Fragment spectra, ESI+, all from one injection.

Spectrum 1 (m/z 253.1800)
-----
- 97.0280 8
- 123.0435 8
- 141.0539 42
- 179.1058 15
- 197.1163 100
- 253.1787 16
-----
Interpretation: Likely formula C15H24O3 ([M+H]+, ion C15H25O3+). Estimated probability 0.94. tR 594 s.
Ranked candidates for C15H24O3 [M+H]+: 5,7-ditert-butyl-8-oxabicyclo[3.2.1]octane-3,6-dione, CC(C)(C)C1C(=O)C2(C(C)(C)C)CC(=O)CC1O2 0.09; CC(C)(C)CC(=O)C=CC=CC(=O)OC(C)(C)C (in silico) 0.04; not listed 0.87
Peak formulas, by exact mass: 97.0280 = C5H5O2+ loss of C10H20O; 123.0435 = C7H7O2+ loss of C8H18O; 141.0539 = C7H9O3+ loss of C8H16; 179.1058 = C11H15O2+ loss of C4H10O; 197.1163 = C11H17O3+ loss of C4H8; 253.1787 = C15H25O3+ (precursor)

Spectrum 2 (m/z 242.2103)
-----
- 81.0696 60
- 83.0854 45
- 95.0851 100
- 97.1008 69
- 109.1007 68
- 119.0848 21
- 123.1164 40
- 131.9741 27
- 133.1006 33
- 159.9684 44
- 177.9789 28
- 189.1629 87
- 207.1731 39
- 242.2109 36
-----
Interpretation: Ion formula C14H28NO2+; adduct and structure open. Estimated probability 1.00. tR 588 s.
Peak formulas, by exact mass: 81.0696 = C6H9+ loss of C8H19NO2; 83.0854 = C6H11+ loss of C8H17NO2; 95.0851 = C7H11+ loss of C7H17NO2; 97.1008 = C7H13+ loss of C7H15NO2; 109.1007 = C8H13+ loss of C6H15NO2; 119.0848 = C9H11+ loss of C5H17NO2; 123.1164 = C9H15+ loss of C5H13NO2; 133.1006 = C10H13+ loss of C4H15NO2; 189.1629 = C14H21+ loss of 2 H2O + NH3; 207.1731 = C14H23O+ loss of H2O + NH3; 242.2109 = C14H28NO2+ (precursor)

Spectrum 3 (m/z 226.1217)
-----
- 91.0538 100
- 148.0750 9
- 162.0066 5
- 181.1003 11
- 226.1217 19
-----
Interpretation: Ion formula C15H16NO+; adduct and structure open. Estimated probability 1.00. tR 539 s.
Peak formulas, by exact mass: 91.0538 = C7H7+ loss of C8H9NO; 148.0750 = C9H10NO+ loss of C6H6; 181.1003 = C14H13+ loss of CH3NO; 226.1217 = C15H16NO+ (precursor)

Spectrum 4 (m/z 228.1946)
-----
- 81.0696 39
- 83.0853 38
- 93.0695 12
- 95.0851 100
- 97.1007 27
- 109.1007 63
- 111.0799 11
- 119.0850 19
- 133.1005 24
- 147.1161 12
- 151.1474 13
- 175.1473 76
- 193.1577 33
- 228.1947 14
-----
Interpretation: Ion formula C13H26NO2+; adduct and structure open. Estimated probability 1.00. tR 560 s.
Peak formulas, by exact mass: 81.0696 = C6H9+ loss of C7H17NO2; 83.0853 = C6H11+ loss of C7H15NO2; 93.0695 = C7H9+ loss of C6H17NO2; 95.0851 = C7H11+ loss of C6H15NO2; 97.1007 = C7H13+ loss of C6H13NO2; 109.1007 = C8H13+ loss of C5H13NO2; 111.0799 = C7H11O+ loss of C6H15NO; 119.0850 = C9H11+ loss of C4H15NO2; 133.1005 = C10H13+ loss of C3H13NO2; 147.1161 = C11H15+ loss of C2H11NO2; 151.1474 = C11H19+ loss of C2H7NO2; 175.1473 = C13H19+ loss of 2 H2O + NH3; 193.1577 = C13H21O+ loss of H2O + NH3; 228.1947 = C13H26NO2+ (precursor)

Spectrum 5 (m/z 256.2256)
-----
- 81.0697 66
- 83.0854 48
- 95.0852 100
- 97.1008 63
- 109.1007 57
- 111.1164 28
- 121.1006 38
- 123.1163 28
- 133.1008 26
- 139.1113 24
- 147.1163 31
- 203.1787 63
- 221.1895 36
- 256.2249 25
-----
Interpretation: Ion formula C15H30NO2+; adduct and structure open. Estimated probability 0.99. tR 576 s.
Peak formulas, by exact mass: 81.0697 = C6H9+ loss of C9H21NO2; 83.0854 = C6H11+ loss of C9H19NO2; 95.0852 = C7H11+ loss of C8H19NO2; 97.1008 = C7H13+ loss of C8H17NO2; 109.1007 = C8H13+ loss of C7H17NO2; 111.1164 = C8H15+ loss of C7H15NO2; 121.1006 = C9H13+ loss of C6H17NO2; 123.1163 = C9H15+ loss of C6H15NO2; 133.1008 = C10H13+ loss of C5H17NO2; 139.1113 = C9H15O+ loss of C6H15NO; 203.1787 = C15H23+ loss of 2 H2O + NH3; 221.1895 = C15H25O+ loss of H2O + NH3; 256.2249 = C15H30NO2+ (precursor)

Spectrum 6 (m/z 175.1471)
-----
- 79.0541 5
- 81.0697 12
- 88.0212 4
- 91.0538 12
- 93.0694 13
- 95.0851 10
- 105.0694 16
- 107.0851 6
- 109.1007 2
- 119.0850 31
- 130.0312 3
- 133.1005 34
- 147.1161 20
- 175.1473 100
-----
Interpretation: Ion formula C13H19+; adduct and structure open. Estimated probability 1.00. tR 560 s.
Peak formulas, by exact mass: 79.0541 = C6H7+ loss of C7H12; 81.0697 = C6H9+ loss of C7H10; 91.0538 = C7H7+ loss of C6H12; 93.0694 = C7H9+ loss of C6H10; 95.0851 = C7H11+ loss of C6H8; 105.0694 = C8H9+ loss of C5H10; 107.0851 = C8H11+ loss of C5H8; 109.1007 = C8H13+ loss of C5H6; 119.0850 = C9H11+ loss of C4H8; 133.1005 = C10H13+ loss of C3H6; 147.1161 = C11H15+ loss of C2H4; 175.1473 = C13H19+ (precursor)

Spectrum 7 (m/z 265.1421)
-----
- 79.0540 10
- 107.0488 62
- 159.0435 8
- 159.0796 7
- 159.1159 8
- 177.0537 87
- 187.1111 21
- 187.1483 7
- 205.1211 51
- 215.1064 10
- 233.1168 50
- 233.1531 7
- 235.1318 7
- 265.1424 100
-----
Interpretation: Ion formula C15H21O4+; adduct and structure open. Estimated probability 1.00. tR 588 s.
Peak formulas, by exact mass: 79.0540 = C6H7+ loss of C9H14O4; 107.0488 = C7H7O+ loss of C8H14O3; 159.0796 = C11H11O+ loss of C4H10O3; 159.1159 = C12H15+ loss of C3H6O4; 177.0537 = C10H9O3+ loss of C5H12O; 187.1111 = C13H15O+ loss of C2H6O3; 187.1483 = C14H19+ loss of CH2O4; 205.1211 = C13H17O2+ loss of C2H4O2; 215.1064 = C14H15O2+ loss of CH6O2; 233.1168 = C14H17O3+ loss of CH4O; 235.1318 = C14H19O3+ loss of CH2O; 265.1424 = C15H21O4+ (precursor)

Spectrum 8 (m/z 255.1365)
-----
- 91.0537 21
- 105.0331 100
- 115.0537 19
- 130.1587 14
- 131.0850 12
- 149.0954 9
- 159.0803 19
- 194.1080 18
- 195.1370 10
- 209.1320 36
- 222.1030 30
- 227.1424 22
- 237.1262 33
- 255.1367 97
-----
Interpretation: Ion formula C17H19O2+; adduct and structure open. Estimated probability 1.00. tR 594 s.
Peak formulas, by exact mass: 91.0537 = C7H7+ loss of C10H12O2; 105.0331 = C7H5O+ loss of C10H14O; 115.0537 = C9H7+ loss of C8H12O2; 131.0850 = C10H11+ loss of C7H8O2; 149.0954 = C10H13O+ loss of C7H6O; 159.0803 = C11H11O+ loss of C6H8O; 194.1080 = C15H14+•; 209.1320 = C16H17+ loss of CH2O2; 222.1030 = C16H14O+•; 227.1424 = C16H19O+ loss of CO; 237.1262 = C17H17O+ loss of H2O; 255.1367 = C17H19O2+ (precursor)

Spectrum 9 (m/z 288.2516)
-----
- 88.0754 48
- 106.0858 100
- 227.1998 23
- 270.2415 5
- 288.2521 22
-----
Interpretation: Lauryl diethanolamide, CCCCCCCCCCCC(=O)N(CCO)CCO or a close isomer (C16H33NO3, [M+H]+). Estimated probability 0.99. tR 580 s.
Ranked candidates for C16H33NO3 [M+H]+: Lauryl diethanolamide, CCCCCCCCCCCC(=O)N(CCO)CCO 0.16; not listed 0.84
Peak formulas, by exact mass: 88.0754 = C4H10NO+; 106.0858 = C4H12NO2+ loss of C12H22O; 227.1998 = C14H27O2+ loss of C2H7NO; 270.2415 = C16H32NO2+ loss of H2O; 288.2521 = C16H34NO3+ (precursor)

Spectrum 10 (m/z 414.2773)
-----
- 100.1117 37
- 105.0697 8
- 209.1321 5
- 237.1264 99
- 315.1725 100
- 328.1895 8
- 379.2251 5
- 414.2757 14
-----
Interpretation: Likely formula C29H35NO ([M+H]+, ion C29H36NO+). Class: Benzene and substituted derivatives. Estimated probability 0.98. tR 584 s.
Peak formulas, by exact mass: 100.1117 = C6H14N+; 105.0697 = C8H9+; 209.1321 = C16H17+; 237.1264 = C17H17O+ loss of C12H19N; 315.1725 = C23H23O+ loss of C6H13N; 414.2757 = C29H36NO+ (precursor)

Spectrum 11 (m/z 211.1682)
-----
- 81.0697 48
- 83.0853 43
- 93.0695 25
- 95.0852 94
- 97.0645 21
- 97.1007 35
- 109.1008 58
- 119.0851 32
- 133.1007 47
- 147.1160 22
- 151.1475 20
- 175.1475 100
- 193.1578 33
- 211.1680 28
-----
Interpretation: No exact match. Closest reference: 3-hydroxylauric acid, CCCCCCCCCC(O)CC(=O)O ([M+H-H2O]+ 199.1693), shifted by +12.0000 (+C). That gives C13H23O2+. The scaffold is a hypothesis. tR 585 s.
Peak formulas, by exact mass: 81.0697 = C6H9+ loss of C7H14O2; 83.0853 = C6H11+ loss of C7H12O2; 93.0695 = C7H9+ loss of C6H14O2; 95.0852 = C7H11+ loss of C6H12O2; 97.0645 = C6H9O+ loss of C7H14O; 97.1007 = C7H13+ loss of C6H10O2; 109.1008 = C8H13+ loss of C5H10O2; 133.1007 = C10H13+ loss of C3H10O2; 147.1160 = C11H15+ loss of C2H8O2; 151.1475 = C11H19+ loss of C2H4O2; 175.1475 = C13H19+ loss of 2 H2O; 193.1578 = C13H21O+ loss of H2O; 211.1680 = C13H23O2+ (precursor)

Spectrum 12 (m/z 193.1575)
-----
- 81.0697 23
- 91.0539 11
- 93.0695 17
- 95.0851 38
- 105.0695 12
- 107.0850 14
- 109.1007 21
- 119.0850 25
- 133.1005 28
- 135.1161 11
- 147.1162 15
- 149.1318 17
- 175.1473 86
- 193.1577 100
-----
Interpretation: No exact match. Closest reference: FA 14:1 ([M+H-H2O]+ 209.1900), shifted by -16.0313 (-CH4). That gives C13H21O+. The formula is firmer than the structure. tR 560 s.
Peak formulas, by exact mass: 81.0697 = C6H9+ loss of C7H12O; 91.0539 = C7H7+ loss of C6H14O; 93.0695 = C7H9+ loss of C6H12O; 95.0851 = C7H11+ loss of C6H10O; 105.0695 = C8H9+ loss of C5H12O; 107.0850 = C8H11+ loss of C5H10O; 109.1007 = C8H13+ loss of C5H8O; 119.0850 = C9H11+ loss of C4H10O; 133.1005 = C10H13+ loss of C3H8O; 135.1161 = C10H15+ loss of C3H6O; 147.1162 = C11H15+ loss of C2H6O; 149.1318 = C11H17+ loss of C2H4O; 175.1473 = C13H19+ loss of H2O; 193.1577 = C13H21O+ (precursor)

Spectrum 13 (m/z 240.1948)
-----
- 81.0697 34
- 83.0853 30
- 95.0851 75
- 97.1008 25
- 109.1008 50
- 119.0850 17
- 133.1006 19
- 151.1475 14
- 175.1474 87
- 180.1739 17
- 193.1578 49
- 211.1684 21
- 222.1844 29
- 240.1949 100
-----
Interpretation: Ion formula C14H26NO2+; adduct and structure open. Estimated probability 1.00. tR 585 s.
Peak formulas, by exact mass: 81.0697 = C6H9+ loss of C8H17NO2; 83.0853 = C6H11+ loss of C8H15NO2; 95.0851 = C7H11+ loss of C7H15NO2; 97.1008 = C7H13+ loss of C7H13NO2; 109.1008 = C8H13+ loss of C6H13NO2; 119.0850 = C9H11+ loss of C5H15NO2; 151.1475 = C11H19+ loss of C3H7NO2; 175.1474 = C13H19+ loss of CH7NO2; 180.1739 = C12H22N+ loss of C2H4O2; 193.1578 = C13H21O+ loss of CH5NO; 211.1684 = C13H23O2+ loss of CH3N; 222.1844 = C14H24NO+ loss of H2O; 240.1949 = C14H26NO2+ (precursor)

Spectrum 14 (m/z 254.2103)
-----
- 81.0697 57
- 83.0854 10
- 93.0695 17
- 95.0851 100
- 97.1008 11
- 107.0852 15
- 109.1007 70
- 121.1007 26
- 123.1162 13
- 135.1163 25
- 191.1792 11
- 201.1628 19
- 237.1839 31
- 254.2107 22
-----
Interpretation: Ion formula C15H28NO2+; adduct and structure open. Estimated probability 0.97. tR 556 s.
Peak formulas, by exact mass: 81.0697 = C6H9+ loss of C9H19NO2; 83.0854 = C6H11+ loss of C9H17NO2; 93.0695 = C7H9+ loss of C8H19NO2; 95.0851 = C7H11+ loss of C8H17NO2; 97.1008 = C7H13+ loss of C8H15NO2; 107.0852 = C8H11+ loss of C7H17NO2; 109.1007 = C8H13+ loss of C7H15NO2; 121.1007 = C9H13+ loss of C6H15NO2; 123.1162 = C9H15+ loss of C6H13NO2; 135.1163 = C10H15+ loss of C5H13NO2; 191.1792 = C14H23+ loss of CH5NO2; 201.1628 = C15H21+ loss of 2 H2O + NH3; 237.1839 = C15H25O2+ loss of NH3; 254.2107 = C15H28NO2+ (precursor)

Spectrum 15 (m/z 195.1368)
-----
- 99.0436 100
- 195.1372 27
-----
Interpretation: Ion formula C12H19O2+; adduct and structure open. Estimated probability 0.96. tR 556 s.
Peak formulas, by exact mass: 99.0436 = C5H7O2+ loss of C7H12; 195.1372 = C12H19O2+ (precursor)

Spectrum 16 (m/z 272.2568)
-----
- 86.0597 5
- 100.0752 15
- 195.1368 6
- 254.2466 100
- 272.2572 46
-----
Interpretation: Likely formula C16H33NO2 ([M+H]+, ion C16H34NO2+). Estimated probability 0.79. tR 543 s.
Ranked candidates for C16H33NO2 [M+H]+: CCCCCCCCCCCCN1CCOC(O)C1 (in silico) 0.11; not listed 0.89
Peak formulas, by exact mass: 86.0597 = C4H8NO+ loss of C12H26O; 100.0752 = C5H10NO+ loss of C11H24O; 254.2466 = C16H32NO+ loss of H2O; 272.2572 = C16H34NO2+ (precursor)

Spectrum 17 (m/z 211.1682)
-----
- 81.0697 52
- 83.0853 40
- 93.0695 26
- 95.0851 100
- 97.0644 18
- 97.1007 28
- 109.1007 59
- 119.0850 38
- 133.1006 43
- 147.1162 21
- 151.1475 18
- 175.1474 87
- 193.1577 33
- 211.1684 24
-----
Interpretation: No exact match. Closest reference: 3-hydroxylauric acid, CCCCCCCCCC(O)CC(=O)O ([M+H-H2O]+ 199.1693), shifted by +12.0000 (+C). Ion formula C13H23O2+. The scaffold is a hypothesis. tR 558 s.
Peak formulas, by exact mass: 81.0697 = C6H9+ loss of C7H14O2; 83.0853 = C6H11+ loss of C7H12O2; 93.0695 = C7H9+ loss of C6H14O2; 95.0851 = C7H11+ loss of C6H12O2; 97.0644 = C6H9O+ loss of C7H14O; 97.1007 = C7H13+ loss of C6H10O2; 109.1007 = C8H13+ loss of C5H10O2; 133.1006 = C10H13+ loss of C3H10O2; 147.1162 = C11H15+ loss of C2H8O2; 151.1475 = C11H19+ loss of C2H4O2; 175.1474 = C13H19+ loss of 2 H2O; 193.1577 = C13H21O+ loss of H2O; 211.1684 = C13H23O2+ (precursor)

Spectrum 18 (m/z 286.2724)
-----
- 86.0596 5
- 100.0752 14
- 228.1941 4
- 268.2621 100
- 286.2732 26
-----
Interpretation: Likely formula C17H35NO2 ([M+H]+, ion C17H36NO2+). Estimated probability 0.87. tR 573 s.
Peak formulas, by exact mass: 86.0596 = C4H8NO+; 100.0752 = C5H10NO+ loss of C12H26O; 228.1941 = C13H26NO2+ loss of C4H10; 268.2621 = C17H34NO+ loss of H2O; 286.2732 = C17H36NO2+ (precursor)

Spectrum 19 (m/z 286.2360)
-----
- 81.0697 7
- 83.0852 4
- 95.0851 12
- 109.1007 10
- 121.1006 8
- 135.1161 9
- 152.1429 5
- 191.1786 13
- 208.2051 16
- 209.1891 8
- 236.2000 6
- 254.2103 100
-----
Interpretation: Likely formula C16H31NO3 ([M+H]+, ion C16H32NO3+). Estimated probability 0.99. tR 597 s.
Peak formulas, by exact mass: 81.0697 = C6H9+; 83.0852 = C6H11+; 95.0851 = C7H11+ loss of C9H21NO3; 109.1007 = C8H13+ loss of C8H19NO3; 121.1006 = C9H13+ loss of C7H19NO3; 135.1161 = C10H15+ loss of C6H17NO3; 152.1429 = C10H18N+ loss of C6H14O3; 191.1786 = C14H23+ loss of C2H9NO3; 208.2051 = C14H26N+ loss of C2H6O3; 209.1891 = C14H25O+ loss of C2H7NO2; 236.2000 = C15H26NO+ loss of CH6O2; 254.2103 = C15H28NO2+ loss of CH4O

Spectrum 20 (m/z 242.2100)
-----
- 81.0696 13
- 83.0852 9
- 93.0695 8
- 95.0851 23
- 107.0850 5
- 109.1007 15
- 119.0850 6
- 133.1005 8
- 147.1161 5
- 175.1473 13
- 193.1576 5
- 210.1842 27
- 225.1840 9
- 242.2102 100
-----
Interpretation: Ion formula C14H28NO2+; adduct and structure open. Estimated probability 1.00. tR 559 s.
Peak formulas, by exact mass: 81.0696 = C6H9+ loss of C8H19NO2; 83.0852 = C6H11+ loss of C8H17NO2; 93.0695 = C7H9+ loss of C7H19NO2; 95.0851 = C7H11+ loss of C7H17NO2; 107.0850 = C8H11+ loss of C6H17NO2; 109.1007 = C8H13+ loss of C6H15NO2; 119.0850 = C9H11+ loss of C5H17NO2; 133.1005 = C10H13+ loss of C4H15NO2; 147.1161 = C11H15+ loss of C3H13NO2; 175.1473 = C13H19+ loss of CH9NO2; 193.1576 = C13H21O+ loss of CH7NO; 210.1842 = C13H24NO+ loss of CH4O; 225.1840 = C14H25O2+ loss of NH3; 242.2102 = C14H28NO2+ (precursor)

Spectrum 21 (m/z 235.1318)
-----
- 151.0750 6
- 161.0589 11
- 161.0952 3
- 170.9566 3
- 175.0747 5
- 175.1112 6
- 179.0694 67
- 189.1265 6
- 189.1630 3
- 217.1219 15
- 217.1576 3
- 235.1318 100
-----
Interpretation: Ion formula C14H19O3+; adduct and structure open. Estimated probability 1.00. tR 567 s.
Peak formulas, by exact mass: 151.0750 = C9H11O2+ loss of C5H8O; 161.0589 = C10H9O2+ loss of C4H10O; 161.0952 = C11H13O+ loss of C3H6O2; 175.0747 = C11H11O2+ loss of C3H8O; 175.1112 = C12H15O+ loss of C2H4O2; 179.0694 = C10H11O3+ loss of C4H8; 189.1265 = C13H17O+ loss of CH2O2; 217.1219 = C14H17O2+ loss of H2O; 235.1318 = C14H19O3+ (precursor)

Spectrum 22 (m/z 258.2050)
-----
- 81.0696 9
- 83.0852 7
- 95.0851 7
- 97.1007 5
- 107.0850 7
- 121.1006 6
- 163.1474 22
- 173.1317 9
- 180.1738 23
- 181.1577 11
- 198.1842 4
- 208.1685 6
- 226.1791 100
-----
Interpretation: Ion formula C14H28NO3+; adduct and structure open. Estimated probability 1.00. tR 545 s.
Peak formulas, by exact mass: 81.0696 = C6H9+ loss of C8H19NO3; 83.0852 = C6H11+ loss of C8H17NO3; 95.0851 = C7H11+ loss of C7H17NO3; 97.1007 = C7H13+ loss of C7H15NO3; 107.0850 = C8H11+ loss of C6H17NO3; 121.1006 = C9H13+ loss of C5H15NO3; 163.1474 = C12H19+ loss of C2H9NO3; 173.1317 = C13H17+ loss of CH11NO3; 180.1738 = C12H22N+ loss of C2H6O3; 181.1577 = C12H21O+ loss of C2H7NO2; 198.1842 = C12H24NO+ loss of C2H4O2; 208.1685 = C13H22NO+ loss of CH6O2; 226.1791 = C13H24NO2+ loss of CH4O

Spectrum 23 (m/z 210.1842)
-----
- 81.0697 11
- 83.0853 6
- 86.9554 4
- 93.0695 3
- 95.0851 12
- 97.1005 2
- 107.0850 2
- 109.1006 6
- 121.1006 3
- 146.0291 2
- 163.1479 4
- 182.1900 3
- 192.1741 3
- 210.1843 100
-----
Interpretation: Ion formula C13H24NO+; adduct and structure open. Estimated probability 1.00. tR 542 s.
Peak formulas, by exact mass: 81.0697 = C6H9+ loss of C7H15NO; 83.0853 = C6H11+ loss of C7H13NO; 93.0695 = C7H9+ loss of C6H15NO; 95.0851 = C7H11+ loss of C6H13NO; 97.1005 = C7H13+ loss of C6H11NO; 107.0850 = C8H11+ loss of C5H13NO; 109.1006 = C8H13+ loss of C5H11NO; 121.1006 = C9H13+ loss of C4H11NO; 163.1479 = C12H19+ loss of CH5NO; 182.1900 = C12H24N+ loss of CO; 192.1741 = C13H22N+ loss of H2O; 210.1843 = C13H24NO+ (precursor)

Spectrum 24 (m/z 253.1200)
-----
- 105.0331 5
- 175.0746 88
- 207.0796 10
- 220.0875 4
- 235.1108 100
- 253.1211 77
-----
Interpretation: Likely formula C17H16O2 ([M+H]+, ion C17H17O2+). Estimated probability 0.99. tR 586 s.
Peak formulas, by exact mass: 105.0331 = C7H5O+ loss of C10H12O; 175.0746 = C11H11O2+ loss of C6H6; 207.0796 = C15H11O+ loss of C2H6O; 235.1108 = C17H15O+ loss of H2O; 253.1211 = C17H17O2+ (precursor)

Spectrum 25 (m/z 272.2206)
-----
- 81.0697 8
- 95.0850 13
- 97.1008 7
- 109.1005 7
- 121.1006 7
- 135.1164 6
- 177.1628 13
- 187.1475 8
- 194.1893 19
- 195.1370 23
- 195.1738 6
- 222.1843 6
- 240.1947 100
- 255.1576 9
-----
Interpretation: Ion formula C15H30NO3+; adduct and structure open. Estimated probability 1.00. tR 577 s.
Peak formulas, by exact mass: 81.0697 = C6H9+ loss of C9H21NO3; 95.0850 = C7H11+ loss of C8H19NO3; 97.1008 = C7H13+ loss of C8H17NO3; 109.1005 = C8H13+ loss of C7H17NO3; 121.1006 = C9H13+ loss of C6H17NO3; 135.1164 = C10H15+ loss of C5H15NO3; 177.1628 = C13H21+ loss of C2H9NO3; 187.1475 = C14H19+ loss of CH11NO3; 194.1893 = C13H24N+ loss of C2H6O3; 195.1370 = C12H19O2+ loss of C3H11NO; 195.1738 = C13H23O+ loss of C2H7NO2; 222.1843 = C14H24NO+ loss of CH6O2; 240.1947 = C14H26NO2+ loss of CH4O

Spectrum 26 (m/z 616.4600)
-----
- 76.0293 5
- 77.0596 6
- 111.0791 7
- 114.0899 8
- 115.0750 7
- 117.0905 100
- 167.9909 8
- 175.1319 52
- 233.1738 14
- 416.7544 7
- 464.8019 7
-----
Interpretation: PPG (10), CC(O)COC(C)COC(C)COC(C)COC(C)COC(C)COC(C)COC(C)COC(C)COC(C)CO or a close isomer (C30H62O11, [M+NH4]+). Estimated probability 0.91. tR 544 s.
Ranked candidates for C30H62O11 [M+NH4]+: PPG (10), CC(O)COC(C)COC(C)COC(C)COC(C)COC(C)COC(C)COC(C)COC(C)COC(C)CO 0.46; CC(O)COC(C)COC(C)COC(C)COC(C)COCC(C)OCC(C)OCC(C)OCC(C)OCC(C)O 0.10; not listed 0.44
Peak formulas, by exact mass: 77.0596 = C3H9O2+; 111.0791 = C7H11O+; 115.0750 = C6H11O2+; 117.0905 = C6H13O2+; 175.1319 = C9H19O3+; 233.1738 = C12H25O4+

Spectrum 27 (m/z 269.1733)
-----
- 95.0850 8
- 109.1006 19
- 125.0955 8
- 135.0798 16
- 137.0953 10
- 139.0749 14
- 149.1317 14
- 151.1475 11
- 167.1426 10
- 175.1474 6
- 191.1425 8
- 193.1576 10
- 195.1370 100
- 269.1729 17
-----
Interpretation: Ion formula C15H25O4+; adduct and structure open. Estimated probability 1.00. tR 587 s.
Peak formulas, by exact mass: 95.0850 = C7H11+ loss of C8H14O4; 109.1006 = C8H13+ loss of C7H12O4; 125.0955 = C8H13O+ loss of C7H12O3; 135.0798 = C9H11O+ loss of C6H14O3; 137.0953 = C9H13O+ loss of C6H12O3; 139.0749 = C8H11O2+ loss of C7H14O2; 149.1317 = C11H17+ loss of C4H8O4; 151.1475 = C11H19+ loss of C4H6O4; 167.1426 = C11H19O+ loss of C4H6O3; 175.1474 = C13H19+ loss of C2H6O4; 191.1425 = C13H19O+ loss of C2H6O3; 193.1576 = C13H21O+ loss of C2H4O3; 195.1370 = C12H19O2+ loss of C3H6O2; 269.1729 = C15H25O4+ (precursor)

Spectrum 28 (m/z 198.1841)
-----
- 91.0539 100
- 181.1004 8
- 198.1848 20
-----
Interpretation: Ion formula C12H24NO+; adduct and structure open. Estimated probability 0.99. tR 546 s.
Peak formulas, by exact mass: 91.0539 = C7H7+ loss of C5H17NO; 198.1848 = C12H24NO+ (precursor)

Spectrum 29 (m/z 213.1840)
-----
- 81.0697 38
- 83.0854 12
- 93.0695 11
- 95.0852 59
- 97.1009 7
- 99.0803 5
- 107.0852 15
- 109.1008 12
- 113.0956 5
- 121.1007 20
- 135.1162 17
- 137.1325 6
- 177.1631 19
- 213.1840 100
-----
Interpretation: Likely formula C13H24O2 ([M+H]+, ion C13H25O2+). Estimated probability 0.91. tR 570 s.
Peak formulas, by exact mass: 81.0697 = C6H9+ loss of C7H16O2; 83.0854 = C6H11+ loss of C7H14O2; 93.0695 = C7H9+ loss of C6H16O2; 95.0852 = C7H11+ loss of C6H14O2; 97.1009 = C7H13+ loss of C6H12O2; 99.0803 = C6H11O+ loss of C7H14O; 107.0852 = C8H11+ loss of C5H14O2; 109.1008 = C8H13+ loss of C5H12O2; 113.0956 = C7H13O+ loss of C6H12O; 135.1162 = C10H15+ loss of C3H10O2; 137.1325 = C10H17+ loss of C3H8O2; 177.1631 = C13H21+ loss of 2 H2O; 213.1840 = C13H25O2+ (precursor)

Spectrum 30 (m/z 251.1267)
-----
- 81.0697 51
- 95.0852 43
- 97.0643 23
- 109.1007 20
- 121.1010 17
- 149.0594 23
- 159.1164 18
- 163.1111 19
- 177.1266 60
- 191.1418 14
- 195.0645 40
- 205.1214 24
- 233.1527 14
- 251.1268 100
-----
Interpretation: Ion formula C14H19O4+; adduct and structure open. Estimated probability 1.00. tR 582 s.
Peak formulas, by exact mass: 81.0697 = C6H9+ loss of C8H10O4; 95.0852 = C7H11+ loss of C7H8O4; 97.0643 = C6H9O+ loss of C8H10O3; 109.1007 = C8H13+ loss of C6H6O4; 121.1010 = C9H13+ loss of C5H6O4; 149.0594 = C9H9O2+ loss of C5H10O2; 159.1164 = C12H15+ loss of C2H4O4; 163.1111 = C11H15O+ loss of C3H4O3; 177.1266 = C12H17O+ loss of C2H2O3; 195.0645 = C10H11O4+ loss of C4H8; 205.1214 = C13H17O2+ loss of CH2O2; 251.1268 = C14H19O4+ (precursor)

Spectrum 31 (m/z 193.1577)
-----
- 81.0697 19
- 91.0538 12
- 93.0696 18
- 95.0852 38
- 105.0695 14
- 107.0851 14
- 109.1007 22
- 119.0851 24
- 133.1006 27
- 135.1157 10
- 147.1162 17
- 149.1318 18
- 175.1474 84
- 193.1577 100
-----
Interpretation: Ion formula C13H21O+; adduct and structure open. Estimated probability 1.00. tR 585 s.
Peak formulas, by exact mass: 81.0697 = C6H9+ loss of C7H12O; 91.0538 = C7H7+ loss of C6H14O; 93.0696 = C7H9+ loss of C6H12O; 95.0852 = C7H11+ loss of C6H10O; 105.0695 = C8H9+ loss of C5H12O; 107.0851 = C8H11+ loss of C5H10O; 109.1007 = C8H13+ loss of C5H8O; 119.0851 = C9H11+ loss of C4H10O; 133.1006 = C10H13+ loss of C3H8O; 135.1157 = C10H15+ loss of C3H6O; 147.1162 = C11H15+ loss of C2H6O; 149.1318 = C11H17+ loss of C2H4O; 175.1474 = C13H19+ loss of H2O; 193.1577 = C13H21O+ (precursor)

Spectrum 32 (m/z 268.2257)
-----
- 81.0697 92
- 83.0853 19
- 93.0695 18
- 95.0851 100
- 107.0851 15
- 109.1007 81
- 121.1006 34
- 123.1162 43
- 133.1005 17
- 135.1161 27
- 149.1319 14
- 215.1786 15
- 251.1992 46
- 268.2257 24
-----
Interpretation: Ion formula C16H30NO2+; adduct and structure open. Estimated probability 0.97. tR 583 s.
Peak formulas, by exact mass: 81.0697 = C6H9+ loss of C10H21NO2; 83.0853 = C6H11+ loss of C10H19NO2; 93.0695 = C7H9+ loss of C9H21NO2; 95.0851 = C7H11+ loss of C9H19NO2; 107.0851 = C8H11+ loss of C8H19NO2; 109.1007 = C8H13+ loss of C8H17NO2; 121.1006 = C9H13+ loss of C7H17NO2; 123.1162 = C9H15+ loss of C7H15NO2; 133.1005 = C10H13+ loss of C6H17NO2; 135.1161 = C10H15+ loss of C6H15NO2; 149.1319 = C11H17+ loss of C5H13NO2; 215.1786 = C16H23+ loss of 2 H2O + NH3; 251.1992 = C16H27O2+ loss of NH3; 268.2257 = C16H30NO2+ (precursor)

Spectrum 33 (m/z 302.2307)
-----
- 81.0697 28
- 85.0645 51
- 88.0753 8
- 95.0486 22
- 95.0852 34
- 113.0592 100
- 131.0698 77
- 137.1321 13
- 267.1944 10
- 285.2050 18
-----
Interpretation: Ion formula C16H32NO4+; adduct and structure open. Estimated probability 1.00. tR 591 s.
Peak formulas, by exact mass: 81.0697 = C6H9+; 85.0645 = C5H9O+; 95.0486 = C6H7O+; 95.0852 = C7H11+; 113.0592 = C6H9O2+ loss of C10H23NO2; 131.0698 = C6H11O3+ loss of C10H21NO; 137.1321 = C10H17+ loss of C6H15NO4; 267.1944 = C16H27O3+ loss of H2O + NH3; 285.2050 = C16H29O4+ loss of NH3

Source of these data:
Source given for the study: environmental samples
MS platform: Q Exactive
Extract: solid phase extraction (PPL), methanol
Material: soil dissolved organic matter
Method: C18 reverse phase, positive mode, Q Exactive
Setting: Amazon rain-forest soil
Dataset: Soil DOM
Repository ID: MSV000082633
